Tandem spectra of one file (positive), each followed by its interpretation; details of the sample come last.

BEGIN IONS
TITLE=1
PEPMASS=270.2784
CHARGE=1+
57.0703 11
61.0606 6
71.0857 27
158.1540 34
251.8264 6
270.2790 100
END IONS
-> Likely formula C17H35NO ([M+H]+, ion C17H36NO+). tR 7.8 min.
Annotated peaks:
  270.2790 precursor
  158.1540 C9H20NO+
  71.0857 C5H11+
  57.0703 C4H9+
Candidates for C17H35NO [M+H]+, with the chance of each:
  N,N-bis(2-ethylhexyl)formamide, CCCCC(CC)CN(C=O)CC(CC)CCCC: 0.28
  N,N-dioctylformamide, CCCCCCCCN(C=O)CCCCCCCC: 0.06
  N-octylnonanamide, CCCCCCCCNC(=O)CCCCCCCC: 0.04
  something else: 0.62

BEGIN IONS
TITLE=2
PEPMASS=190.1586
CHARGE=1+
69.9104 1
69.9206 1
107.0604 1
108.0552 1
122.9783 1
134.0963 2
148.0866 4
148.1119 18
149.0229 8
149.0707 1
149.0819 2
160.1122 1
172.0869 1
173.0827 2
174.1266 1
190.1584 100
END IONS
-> Composition C13H20N+; not identified further. tR 8.4 min.
Annotated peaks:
  190.1584 precursor
  160.1122 C11H14N+ (loss of C2H6)
  148.1119 C10H14N+ (loss of C3H6)
  134.0963 C9H12N+ (loss of C4H8)

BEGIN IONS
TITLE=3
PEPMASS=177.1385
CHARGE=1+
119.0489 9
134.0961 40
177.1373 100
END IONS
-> Likely formula C11H16N2 ([M+H]+, ion C11H17N2+). tR 7.1 min.
Annotated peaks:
  177.1373 precursor
  134.0961 C9H12N+ (loss of C2H5N)

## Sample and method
Mass spectrometer: Q Exactive
Study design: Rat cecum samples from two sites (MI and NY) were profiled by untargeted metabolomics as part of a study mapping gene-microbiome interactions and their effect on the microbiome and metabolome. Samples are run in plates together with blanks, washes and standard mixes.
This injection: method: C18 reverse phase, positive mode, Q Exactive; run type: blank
Title: CMI - SEED - Cecum Metabolomics
Accession: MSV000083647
